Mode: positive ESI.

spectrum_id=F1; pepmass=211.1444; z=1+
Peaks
84.0810;5 C5H10N+ (C6H9NO2 lost)
86.0966;4 C5H12N+ (C6H7NO2 lost)
105.0337;8 C7H5O+ (C4H14N2O lost)
125.0600;8 C7H9O2+ (C4H10N2 lost)
135.0444;5
148.1124;100 C10H14N+ (CH5NO2 lost)
149.0600;20
149.1157;11
151.0392;11
153.0549;3
165.0549;5
166.0864;3
167.0705;4
175.1234;90 C11H15N2+ (2 H2O lost)
176.1267;10
177.0550;4
193.1341;4
211.1445;5 C11H19N2O2+ (precursor)
Call: C11H19N2O2+; most likely C11H15NO2 as [M+NH4]+. No structure assigned. Retention time: 64 s.

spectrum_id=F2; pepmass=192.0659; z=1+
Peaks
87.0442;2 C4H7O2+ (C6H3NO lost)
118.0653;3 C8H8N+ (C2H2O3 lost)
120.0811;2 C8H10N+ (C2O3 lost)
128.0195;2
130.0656;2 C9H8N+ (CH2O3 lost)
133.0526;2 C8H7NO+•
133.0651;2 C9H9O+ (CHNO2 lost)
133.1016;4
135.0444;2 C8H7O2+ (C2H3NO lost)
137.0602;6 C8H9O2+ (C2HNO lost)
146.0603;9 C9H8NO+ (CH2O2 lost)
147.0683;13 C9H9NO+•
148.0760;17 C9H10NO+ (CO2 lost)
148.1124;12
164.0710;2 C9H10NO2+ (CO lost)
174.0667;6
175.1234;7
192.0660;100 C10H10NO3+ (precursor)
Call: Composition C10H10NO3+; not identified further. Possibly formed in the source. Retention time: 64 s.

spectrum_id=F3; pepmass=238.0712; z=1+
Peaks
68.0498;5 C4H6N+ (C7H6O5 lost)
81.0338;3
84.0446;22 C4H6NO+ (C7H6O4 lost)
89.0598;18
96.0445;4
105.0338;1
107.0493;2
114.0552;52 C5H8NO2+ (C6H4O3 lost)
115.0586;3
133.0862;8
142.0502;100 C6H8NO3+ (C5H4O2 lost)
143.0535;6
164.0707;15 C9H10NO2+ (C2H2O3 lost)
165.0743;2
170.0450;5 C7H8NO4+ (C4H4O lost)
192.0659;16 C10H10NO3+ (CH2O2 lost)
193.0692;2
238.0713;8 C11H12NO5+ (precursor)
Call: Composition C11H12NO5+; not identified further. Class: Carboxylic acids and derivatives. Retention time: 68 s.

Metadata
Source: Homo sapiens
Mass spectrometer: Q Exactive
Study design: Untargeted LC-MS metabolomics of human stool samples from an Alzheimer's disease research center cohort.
Sample: material: stool
Dataset: U19 Stanford ADRC Samples
